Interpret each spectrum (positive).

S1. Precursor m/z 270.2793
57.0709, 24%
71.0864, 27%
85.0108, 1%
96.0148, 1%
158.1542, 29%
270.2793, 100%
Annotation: Ion C17H36NO+, likely [M+H]+ of C17H35NO; structure open. It comes off at 6.0 min.
Structure candidates for C17H35NO [M+H]+, most likely first: N,N-bis(2-ethylhexyl)formamide, CCCCC(CC)CN(C=O)CC(CC)CCCC 28%; N,N-dioctylformamide, CCCCCCCCN(C=O)CCCCCCCC 6%; N-octylnonanamide, CCCCCCCCNC(=O)CCCCCCCC 4%; other 62%
Peaks: 57.0709 C4H9+; 71.0864 C5H11+; 158.1542 C9H20NO+; 270.2793 C17H36NO+ precursor

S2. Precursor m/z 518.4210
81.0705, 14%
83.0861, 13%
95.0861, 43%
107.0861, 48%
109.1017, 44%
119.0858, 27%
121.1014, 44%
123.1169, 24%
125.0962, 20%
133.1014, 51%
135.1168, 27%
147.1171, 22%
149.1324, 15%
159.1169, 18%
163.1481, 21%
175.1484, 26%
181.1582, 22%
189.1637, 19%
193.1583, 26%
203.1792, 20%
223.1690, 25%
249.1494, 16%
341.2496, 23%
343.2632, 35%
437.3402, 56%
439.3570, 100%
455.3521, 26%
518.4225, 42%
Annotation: Ion C32H56NO4+, likely [M+NH4]+ of C32H52O4; structure open. It comes off at 6.9 min.
Peaks: 81.0705 C6H9+; 83.0861 C6H11+; 95.0861 C7H11+; 107.0861 C8H11+; 109.1017 C8H13+; 119.0858 C9H11+; 121.1014 C9H13+; 123.1169 C9H15+; 125.0962 C8H13O+; 133.1014 C10H13+; 135.1168 C10H15+; 147.1171 C11H15+; 149.1324 C11H17+; 159.1169 C12H15+; 163.1481 C12H19+; 175.1484 C13H19+; 181.1582 C12H21O+; 189.1637 C14H21+; 193.1583 C13H21O+; 203.1792 C15H23+; 223.1690 C14H23O2+; 249.1494 C15H21O3+; 343.2632 C23H35O2+; 437.3402 C30H45O2+; 439.3570 C30H47O2+; 455.3521 C30H47O3+; 518.4225 C32H56NO4+ precursor

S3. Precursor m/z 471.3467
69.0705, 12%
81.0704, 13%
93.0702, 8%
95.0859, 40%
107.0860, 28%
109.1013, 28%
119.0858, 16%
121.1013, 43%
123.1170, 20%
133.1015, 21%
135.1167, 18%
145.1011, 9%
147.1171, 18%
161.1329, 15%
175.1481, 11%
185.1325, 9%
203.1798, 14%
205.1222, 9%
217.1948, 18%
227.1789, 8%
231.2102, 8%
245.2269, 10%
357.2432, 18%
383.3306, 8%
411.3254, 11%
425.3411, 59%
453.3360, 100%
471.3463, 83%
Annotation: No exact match. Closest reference: Ursolic acid, CC1CCC2(C(=O)O)CCC3(C)C(=CCC4C5(C)CCC(O)C(C)(C)C5CCC43C)C2C1C ([M+H]+ 457.3676), shifted by +13.9793 (+O -H2). Formula C30H46O4, [M+H]+. The formula is firmer than the structure. It comes off at 6.5 min.
Peaks: 69.0705 C5H9+; 81.0704 C6H9+; 93.0702 C7H9+; 95.0859 C7H11+; 107.0860 C8H11+; 109.1013 C8H13+; 119.0858 C9H11+; 121.1013 C9H13+; 123.1170 C9H15+; 133.1015 C10H13+; 135.1167 C10H15+; 145.1011 C11H13+; 147.1171 C11H15+; 161.1329 C12H17+; 175.1481 C13H19+; 203.1798 C15H23+; 217.1948 C16H25+; 231.2102 C17H27+; 425.3411 C29H45O2+; 453.3360 C30H45O3+; 471.3463 C30H47O4+ precursor

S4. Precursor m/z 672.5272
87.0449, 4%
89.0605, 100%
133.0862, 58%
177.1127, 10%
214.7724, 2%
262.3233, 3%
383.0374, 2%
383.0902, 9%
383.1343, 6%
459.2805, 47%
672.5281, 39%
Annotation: Ion C34H74NO11+, likely [M+NH4]+ of C34H70O11; structure open. It comes off at 6.1 min.
Structure candidates for C34H70O11 [M+NH4]+, most likely first: CCCCCCCCCCCCCCOCCOCCOCCOCCOCCOCCOCCOCCOCCOCCO 28%; CCCCCCCCCCCCC(C)OCCOCCOCCOCCOCCOCCOCCOCCOCCOCCO (in silico) 5%; other 67%
Peaks: 87.0449 C4H7O2+; 89.0605 C4H9O2+; 133.0862 C6H13O3+; 177.1127 C8H17O4+; 459.2805 C20H43O11+; 672.5281 C34H74NO11+ precursor

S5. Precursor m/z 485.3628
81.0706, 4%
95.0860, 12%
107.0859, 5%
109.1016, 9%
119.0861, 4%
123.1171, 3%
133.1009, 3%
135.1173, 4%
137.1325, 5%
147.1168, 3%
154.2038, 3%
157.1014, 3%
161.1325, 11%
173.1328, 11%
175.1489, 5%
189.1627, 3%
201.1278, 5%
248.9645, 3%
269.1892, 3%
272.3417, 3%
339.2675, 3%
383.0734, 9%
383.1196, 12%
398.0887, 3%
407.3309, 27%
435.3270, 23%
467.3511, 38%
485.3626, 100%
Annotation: Composition C31H49O4+; not identified further. It comes off at 6.7 min.
Peaks: 81.0706 C6H9+; 95.0860 C7H11+; 107.0859 C8H11+; 109.1016 C8H13+; 119.0861 C9H11+; 123.1171 C9H15+; 133.1009 C10H13+; 135.1173 C10H15+; 137.1325 C10H17+; 147.1168 C11H15+; 157.1014 C12H13+; 161.1325 C12H17+; 173.1328 C13H17+; 175.1489 C13H19+; 201.1278 C14H17O+; 269.1892 C19H25O+; 339.2675 C24H35O+; 407.3309 C29H43O+; 435.3270 C30H43O2+; 467.3511 C31H47O3+; 485.3626 C31H49O4+ precursor

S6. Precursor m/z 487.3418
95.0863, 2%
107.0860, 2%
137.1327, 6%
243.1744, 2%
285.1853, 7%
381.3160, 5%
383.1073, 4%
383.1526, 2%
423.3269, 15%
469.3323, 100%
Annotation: Composition C30H47O5+; not identified further. It comes off at 5.9 min.
Peaks: 137.1327 C10H17+; 285.1853 C19H25O2+; 381.3160 C27H41O+; 423.3269 C29H43O2+; 469.3323 C30H45O4+

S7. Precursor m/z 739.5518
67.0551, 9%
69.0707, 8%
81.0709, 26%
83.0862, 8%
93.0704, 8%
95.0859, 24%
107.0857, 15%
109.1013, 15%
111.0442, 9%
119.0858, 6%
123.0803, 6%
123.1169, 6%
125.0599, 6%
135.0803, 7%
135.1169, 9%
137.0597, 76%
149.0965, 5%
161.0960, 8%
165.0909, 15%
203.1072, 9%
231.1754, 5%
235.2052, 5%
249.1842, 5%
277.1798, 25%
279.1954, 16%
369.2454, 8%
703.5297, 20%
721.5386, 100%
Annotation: Best ion formula, uncertain: C46H75O7+. It comes off at 7.4 min.
Peaks: 67.0551 C5H7+; 69.0707 C5H9+; 81.0709 C6H9+; 83.0862 C6H11+; 93.0704 C7H9+; 95.0859 C7H11+; 107.0857 C8H11+; 109.1013 C8H13+; 111.0442 C6H7O2+; 119.0858 C9H11+; 123.0803 C8H11O+; 123.1169 C9H15+; 125.0599 C7H9O2+; 135.0803 C9H11O+; 135.1169 C10H15+; 137.0597 C8H9O2+; 149.0965 C10H13O+; 161.0960 C11H13O+; 165.0909 C10H13O2+; 203.1072 C13H15O2+; 231.1754 C16H23O+; 235.2052 C16H27O+; 249.1842 C16H25O2+; 277.1798 C17H25O3+; 279.1954 C17H27O3+; 703.5297 C46H71O5+; 721.5386 C46H73O6+

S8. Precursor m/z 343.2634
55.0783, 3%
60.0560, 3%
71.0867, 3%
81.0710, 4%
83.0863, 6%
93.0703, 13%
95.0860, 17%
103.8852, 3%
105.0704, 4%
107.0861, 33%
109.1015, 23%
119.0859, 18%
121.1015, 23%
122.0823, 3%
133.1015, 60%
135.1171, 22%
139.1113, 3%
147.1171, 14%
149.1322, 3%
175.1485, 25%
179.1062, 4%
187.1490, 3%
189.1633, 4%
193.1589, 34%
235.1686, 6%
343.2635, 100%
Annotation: Best ion formula, uncertain: C23H35O2+. It comes off at 6.9 min.
Peaks: 81.0710 C6H9+; 83.0863 C6H11+; 93.0703 C7H9+; 95.0860 C7H11+; 105.0704 C8H9+; 107.0861 C8H11+; 109.1015 C8H13+; 119.0859 C9H11+; 121.1015 C9H13+; 133.1015 C10H13+; 135.1171 C10H15+; 139.1113 C9H15O+; 147.1171 C11H15+; 149.1322 C11H17+; 175.1485 C13H19+; 179.1062 C11H15O2+; 187.1490 C14H19+; 189.1633 C14H21+; 193.1589 C13H21O+; 235.1686 C15H23O2+; 343.2635 C23H35O2+ precursor

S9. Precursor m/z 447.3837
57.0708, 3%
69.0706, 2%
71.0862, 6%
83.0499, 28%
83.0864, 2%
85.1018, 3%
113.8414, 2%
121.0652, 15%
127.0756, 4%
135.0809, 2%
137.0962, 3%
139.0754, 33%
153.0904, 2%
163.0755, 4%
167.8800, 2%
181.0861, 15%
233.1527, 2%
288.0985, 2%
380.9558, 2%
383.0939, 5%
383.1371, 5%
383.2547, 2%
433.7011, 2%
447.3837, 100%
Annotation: Ion C29H51O3+, likely [M+H]+ of C29H50O3; structure open. It comes off at 7.4 min.
Structure candidates for C29H50O3 [M+H]+, most likely first: CC1=C(C)C(=O)C2(CCC(C)CCCC(C)CCCC(C)CCCC(C)C)OC2(C)C1=O 18%; CC1=C(C)C2=C(CCC(C)(CCCC(C)CCCC(C)CCCC(C)C)O2)C(C)(O)C1=O 12%; CC1=C(C)C(C)(O)C(=O)C2=C1OC(C)(CCCC(C)CCCC(C)CCCC(C)C)CC2 7%; other 63%
Peaks: 57.0708 C4H9+; 69.0706 C5H9+; 71.0862 C5H11+; 83.0499 C5H7O+; 83.0864 C6H11+; 85.1018 C6H13+; 121.0652 C8H9O+; 127.0756 C7H11O2+; 135.0809 C9H11O+; 137.0962 C9H13O+; 139.0754 C8H11O2+; 153.0904 C9H13O2+; 163.0755 C10H11O2+; 181.0861 C10H13O3+; 447.3837 C29H51O3+ precursor

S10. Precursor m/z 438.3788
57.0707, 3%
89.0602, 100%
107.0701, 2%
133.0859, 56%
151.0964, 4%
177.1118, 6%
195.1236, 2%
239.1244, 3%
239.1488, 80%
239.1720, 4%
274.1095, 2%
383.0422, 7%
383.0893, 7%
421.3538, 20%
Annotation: Ion C23H52NO6+, likely [M+NH4]+ of C23H48O6; structure open. It comes off at 6.0 min.
Structure candidates for C23H48O6 [M+NH4]+, most likely first: 2-[2-[2-[2-(2-tridecoxyethoxy)ethoxy]ethoxy]ethoxy]ethanol, CCCCCCCCCCCCCOCCOCCOCCOCCOCCO 30%; other 70%
Peaks: 239.1488 C10H23O6+; 421.3538 C23H49O6+

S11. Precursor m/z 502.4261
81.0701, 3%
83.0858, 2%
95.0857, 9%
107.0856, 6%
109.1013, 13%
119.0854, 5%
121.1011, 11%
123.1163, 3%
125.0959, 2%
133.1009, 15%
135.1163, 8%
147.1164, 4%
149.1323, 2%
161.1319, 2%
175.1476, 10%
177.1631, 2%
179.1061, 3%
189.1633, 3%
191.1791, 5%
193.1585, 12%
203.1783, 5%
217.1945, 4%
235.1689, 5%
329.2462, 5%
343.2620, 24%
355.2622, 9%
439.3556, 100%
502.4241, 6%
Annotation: Best ion formula, uncertain: C32H56NO3+. It comes off at 6.9 min.
Peaks: 95.0857 C7H11+; 107.0856 C8H11+; 109.1013 C8H13+; 119.0854 C9H11+; 121.1011 C9H13+; 133.1009 C10H13+; 135.1163 C10H15+; 147.1164 C11H15+; 175.1476 C13H19+; 191.1791 C14H23+; 193.1585 C13H21O+; 217.1945 C16H25+; 235.1689 C15H23O2+; 343.2620 C23H35O2+; 439.3556 C30H47O2+; 502.4241 C32H56NO3+ precursor

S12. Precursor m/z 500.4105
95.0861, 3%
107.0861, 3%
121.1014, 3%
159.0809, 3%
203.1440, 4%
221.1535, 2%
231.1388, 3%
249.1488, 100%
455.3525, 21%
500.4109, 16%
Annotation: The ion is best explained as C32H54NO3+. It comes off at 6.8 min.
Peaks: 249.1488 C15H21O3+; 455.3525 C30H47O3+; 500.4109 C32H54NO3+ precursor

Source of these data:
Organism: Geissospermum laeve
Instrument: Q Exactive
This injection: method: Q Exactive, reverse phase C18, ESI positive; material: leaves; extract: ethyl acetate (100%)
Project: sdiv ecometabolomics toydataset
